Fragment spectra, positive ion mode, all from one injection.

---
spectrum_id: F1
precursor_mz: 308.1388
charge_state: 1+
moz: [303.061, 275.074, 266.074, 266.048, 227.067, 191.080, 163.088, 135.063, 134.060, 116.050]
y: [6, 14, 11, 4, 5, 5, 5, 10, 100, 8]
ann: [null, null, null, null, null, "C10H11N2O2+", null, null, "C8H8NO+", "C8H6N+"]
Annotation: Ion C18H18N3O2+, likely [M+H]+ of C18H17N3O2; structure open. Eluted at 4.7 min.
Structure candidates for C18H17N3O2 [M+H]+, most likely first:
- Anitrazafen, COc1ccc(-c2nnc(C)nc2-c2ccc(OC)cc2)cc1 35%
- CNc1ccccc1C(=O)NCC(=O)c1c[nH]c2ccccc12 (in silico) 7%
- not listed 58%

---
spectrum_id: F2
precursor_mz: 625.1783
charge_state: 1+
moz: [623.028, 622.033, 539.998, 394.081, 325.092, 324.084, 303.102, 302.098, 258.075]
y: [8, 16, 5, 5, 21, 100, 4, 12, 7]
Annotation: The ion is C32H30N2NaO10+. Eluted at 5.3 min.

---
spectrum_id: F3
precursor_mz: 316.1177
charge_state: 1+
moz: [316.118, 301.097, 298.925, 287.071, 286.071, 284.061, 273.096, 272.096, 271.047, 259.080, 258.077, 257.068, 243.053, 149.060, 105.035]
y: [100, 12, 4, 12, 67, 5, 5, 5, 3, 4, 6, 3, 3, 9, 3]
ann: ["C17H18NO5+ precursor", null, null, null, "C15H12NO5+ (C2H6 lost)", null, null, null, null, null, "C14H12NO4+ (C3H6O lost)", null, null, "C9H9O2+", "C7H5O+"]
Annotation: Ion C17H18NO5+, likely [M+H]+ of C17H17NO5; structure open. Class: Quinolines and derivatives. Eluted at 6.0 min.

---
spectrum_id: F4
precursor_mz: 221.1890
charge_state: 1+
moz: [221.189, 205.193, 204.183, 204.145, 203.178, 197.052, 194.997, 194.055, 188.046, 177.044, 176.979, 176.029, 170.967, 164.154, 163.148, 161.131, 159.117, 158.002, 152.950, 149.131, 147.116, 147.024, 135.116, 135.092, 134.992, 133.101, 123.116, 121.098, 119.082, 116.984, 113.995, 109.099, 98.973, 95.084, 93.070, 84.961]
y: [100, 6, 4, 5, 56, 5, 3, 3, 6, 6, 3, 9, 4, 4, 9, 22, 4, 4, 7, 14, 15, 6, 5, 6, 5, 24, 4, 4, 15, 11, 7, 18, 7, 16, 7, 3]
ann: ["C15H25O+ precursor", null, null, null, "C15H23+ (H2O lost)", null, null, null, null, null, null, null, null, null, "C12H19+ (C3H6O lost)", "C12H17+ (C3H8O lost)", "C12H15+ (C3H10O lost)", null, null, "C11H17+ (C4H8O lost)", "C11H15+ (C4H10O lost)", null, "C10H15+ (C5H10O lost)", null, null, "C10H13+ (C5H12O lost)", "C9H15+ (C6H10O lost)", null, null, null, null, null, null, "C7H11+", "C7H9+", null]
Annotation: The ion is C15H25O+. Eluted at 6.2 min.

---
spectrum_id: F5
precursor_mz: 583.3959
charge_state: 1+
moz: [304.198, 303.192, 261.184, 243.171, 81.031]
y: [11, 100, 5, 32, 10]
ann: [null, "C17H28NaO3+", null, "C15H24NaO+", "C3H6NaO+"]
Annotation: The ion is C34H56NaO6+. Eluted at 6.2 min.

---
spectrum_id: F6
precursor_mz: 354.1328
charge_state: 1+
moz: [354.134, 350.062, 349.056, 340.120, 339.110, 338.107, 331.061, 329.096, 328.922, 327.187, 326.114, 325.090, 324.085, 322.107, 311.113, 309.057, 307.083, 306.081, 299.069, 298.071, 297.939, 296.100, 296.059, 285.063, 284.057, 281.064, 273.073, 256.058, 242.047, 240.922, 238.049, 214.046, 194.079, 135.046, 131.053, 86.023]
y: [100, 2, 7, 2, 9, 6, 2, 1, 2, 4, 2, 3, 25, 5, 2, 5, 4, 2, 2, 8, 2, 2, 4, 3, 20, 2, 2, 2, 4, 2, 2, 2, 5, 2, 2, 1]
ann: ["C20H20NO5+ precursor", null, null, "C19H18NO5+ (CH2 lost)", null, null, null, null, null, null, null, null, "C18H14NO5+ (C2H6 lost)", "C19H16NO4+ (CH4O lost)", null, null, null, null, null, "C16H12NO5+ (C4H8 lost)", null, null, null, null, "C15H10NO5+ (C5H10 lost)", null, null, "C14H10NO4+ (C6H10O lost)", null, null, "C14H8NO3+", null, null, null, null, "C3H4NO2+"]
Annotation: The ion is C20H20NO5+. Eluted at 6.5 min.

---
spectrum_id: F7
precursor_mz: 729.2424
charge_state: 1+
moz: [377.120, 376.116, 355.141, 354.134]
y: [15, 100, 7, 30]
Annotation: The ion is C40H38N2NaO10+. Eluted at 6.6 min.

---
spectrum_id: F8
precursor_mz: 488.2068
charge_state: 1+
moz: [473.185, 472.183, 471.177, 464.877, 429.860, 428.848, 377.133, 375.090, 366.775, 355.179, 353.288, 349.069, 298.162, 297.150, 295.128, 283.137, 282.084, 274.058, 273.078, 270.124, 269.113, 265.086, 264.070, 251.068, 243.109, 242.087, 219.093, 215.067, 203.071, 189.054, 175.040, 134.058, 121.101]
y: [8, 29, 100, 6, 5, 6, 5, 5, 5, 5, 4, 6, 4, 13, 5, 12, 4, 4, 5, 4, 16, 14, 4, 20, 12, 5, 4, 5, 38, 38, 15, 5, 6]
ann: [null, null, "C29H27O6+ (NH3 lost)", null, null, null, null, null, null, null, null, "C20H13O6+", null, "C19H21O3+", null, null, null, null, null, null, null, "C17H13O3+", null, "C16H11O3+", null, null, null, null, "C12H11O3+", "C11H9O3+", "C10H7O3+", null, "C9H13+"]
Annotation: Ion C29H30NO6+, likely [M+NH4]+ of C29H26O6; structure open. Eluted at 6.7 min.

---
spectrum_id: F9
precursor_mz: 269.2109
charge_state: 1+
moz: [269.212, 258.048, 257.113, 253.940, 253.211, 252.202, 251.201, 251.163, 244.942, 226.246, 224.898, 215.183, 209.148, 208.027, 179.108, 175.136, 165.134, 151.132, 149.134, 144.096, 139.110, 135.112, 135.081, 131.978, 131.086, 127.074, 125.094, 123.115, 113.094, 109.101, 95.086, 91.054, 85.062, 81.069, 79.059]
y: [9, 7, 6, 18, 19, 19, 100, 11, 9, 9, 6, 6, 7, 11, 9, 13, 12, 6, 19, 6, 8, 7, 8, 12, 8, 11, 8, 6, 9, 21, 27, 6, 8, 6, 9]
ann: ["C16H29O3+ precursor", null, null, null, null, null, "C16H27O2+ (H2O lost)", null, null, null, null, null, null, null, null, null, null, null, "C11H17+", null, "C9H15O+", null, "C9H11O+", null, "C10H11+", null, null, "C9H15+", null, "C8H13+", "C7H11+", "C7H7+", null, "C6H9+", null]
Annotation: The ion is C16H29O3+. Eluted at 6.8 min.
Structure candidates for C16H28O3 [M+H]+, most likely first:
- NP45, CC1(C)CCCC2(C)C1CCC(C)(O)C2CC(=O)O 18%
- Pseudopyronine A, CCCCCCC1=C(O)CC(CCCCC)OC1=O 3%
- not listed 79%

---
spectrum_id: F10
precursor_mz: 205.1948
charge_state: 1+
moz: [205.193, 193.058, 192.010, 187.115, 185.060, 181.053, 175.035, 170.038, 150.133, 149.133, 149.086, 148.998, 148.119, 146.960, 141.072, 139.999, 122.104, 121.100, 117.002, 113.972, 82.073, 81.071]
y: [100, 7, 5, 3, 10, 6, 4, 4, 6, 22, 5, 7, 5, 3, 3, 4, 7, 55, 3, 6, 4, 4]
ann: ["C15H25+ precursor", null, null, null, null, null, null, null, null, "C11H17+ (C4H8 lost)", null, null, null, null, null, null, null, "C9H13+ (C6H12 lost)", null, null, null, null]
Annotation: The ion is C15H25+. Eluted at 7.7 min.

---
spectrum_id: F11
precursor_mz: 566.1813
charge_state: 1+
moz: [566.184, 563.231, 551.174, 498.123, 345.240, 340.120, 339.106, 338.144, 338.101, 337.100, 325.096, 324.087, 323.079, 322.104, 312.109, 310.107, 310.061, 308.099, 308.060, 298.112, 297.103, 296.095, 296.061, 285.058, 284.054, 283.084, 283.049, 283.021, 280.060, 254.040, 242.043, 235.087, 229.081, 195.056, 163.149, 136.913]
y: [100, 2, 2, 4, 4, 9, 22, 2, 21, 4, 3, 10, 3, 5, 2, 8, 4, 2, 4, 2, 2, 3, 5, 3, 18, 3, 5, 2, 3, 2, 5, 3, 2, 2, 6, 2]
ann: ["C33H28NO8+ precursor", null, null, null, null, "C19H18NO5+", "C16H19O8+", null, "C19H16NO5+", null, null, "C18H14NO5+", null, null, null, "C18H16NO4+", null, null, null, null, null, null, null, null, "C15H10NO5+", null, null, null, "C16H10NO4+", null, "C13H8NO4+", null, null, null, null, null]
Annotation: Ion C33H28NO8+, likely [M+H]+ of C33H27NO8; structure open. Class: Quinolines and derivatives. Eluted at 8.1 min.

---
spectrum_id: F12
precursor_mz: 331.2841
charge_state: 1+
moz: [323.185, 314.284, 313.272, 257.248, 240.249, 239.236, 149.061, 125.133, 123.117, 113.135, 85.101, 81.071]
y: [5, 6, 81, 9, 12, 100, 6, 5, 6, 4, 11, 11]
ann: [null, null, "C19H37O3+ (H2O lost)", "C16H33O2+ (C3H6O2 lost)", null, "C16H31O+ (C3H8O3 lost)", null, null, "C9H15+", null, "C6H13+", "C6H9+"]
Annotation: Level 3: C19H38O4 | [M+H]+ | MG 16:0 or isomer. Alternative with the same formula: Ceratodictyol. Eluted at 9.3 min.

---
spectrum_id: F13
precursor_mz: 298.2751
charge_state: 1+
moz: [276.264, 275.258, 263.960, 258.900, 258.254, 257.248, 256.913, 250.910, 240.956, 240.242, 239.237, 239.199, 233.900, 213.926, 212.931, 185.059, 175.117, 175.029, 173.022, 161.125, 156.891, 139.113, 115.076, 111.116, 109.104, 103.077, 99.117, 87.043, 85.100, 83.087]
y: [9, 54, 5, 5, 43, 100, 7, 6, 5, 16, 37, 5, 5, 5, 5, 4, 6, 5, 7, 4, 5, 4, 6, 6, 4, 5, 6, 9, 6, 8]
ann: [null, null, null, null, null, "C16H33O2+ (C2H3N lost)", null, null, null, null, "C16H31O+ (C2H5NO lost)", "C15H27O2+ (C3H9N lost)", null, null, null, null, null, null, null, null, null, null, "C6H11O2+", "C8H15+", null, null, "C7H15+", "C4H7O2+", "C6H13+", null]
Annotation: The ion is C18H36NO2+. Eluted at 10.1 min.

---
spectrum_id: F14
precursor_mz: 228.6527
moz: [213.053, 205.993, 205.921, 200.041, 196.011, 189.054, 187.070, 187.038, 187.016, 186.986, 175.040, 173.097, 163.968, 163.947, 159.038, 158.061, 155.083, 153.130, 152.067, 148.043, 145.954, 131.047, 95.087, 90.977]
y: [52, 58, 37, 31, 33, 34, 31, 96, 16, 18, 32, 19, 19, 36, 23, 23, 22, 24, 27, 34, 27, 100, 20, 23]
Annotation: Unassigned. Eluted at 10.4 min.

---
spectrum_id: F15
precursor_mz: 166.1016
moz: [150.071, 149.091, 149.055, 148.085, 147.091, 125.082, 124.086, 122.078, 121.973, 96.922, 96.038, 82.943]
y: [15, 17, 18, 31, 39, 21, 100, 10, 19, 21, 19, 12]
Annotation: Not annotated. Eluted at 14.0 min.

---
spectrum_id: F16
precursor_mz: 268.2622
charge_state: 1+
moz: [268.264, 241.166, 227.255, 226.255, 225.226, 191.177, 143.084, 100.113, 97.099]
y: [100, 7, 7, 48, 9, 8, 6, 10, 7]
ann: ["C17H34NO+ precursor", null, null, "C15H32N+ (C2H2O lost)", null, null, null, "C6H14N+", null]
Annotation: The ion is C17H34NO+. Eluted at 14.0 min.
Structure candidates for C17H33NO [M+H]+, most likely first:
- CCCCC=CCCCCCCCCCNC(C)=O (in silico) 17%
- not listed 83%

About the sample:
Organism: Citrus sinensis
Instrument: maXis 4G
Study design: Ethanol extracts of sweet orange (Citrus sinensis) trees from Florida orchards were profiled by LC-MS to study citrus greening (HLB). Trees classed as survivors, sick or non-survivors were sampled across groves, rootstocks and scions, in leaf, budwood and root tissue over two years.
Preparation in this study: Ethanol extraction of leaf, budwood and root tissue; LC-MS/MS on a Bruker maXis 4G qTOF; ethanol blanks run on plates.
Material: Roots
Health: Sick
Extract: ethanol
Setting: orchard grove
Disease rating: 3
Genotype: rootstock Sour Orange
Strain: Parson Brown scion
Dataset: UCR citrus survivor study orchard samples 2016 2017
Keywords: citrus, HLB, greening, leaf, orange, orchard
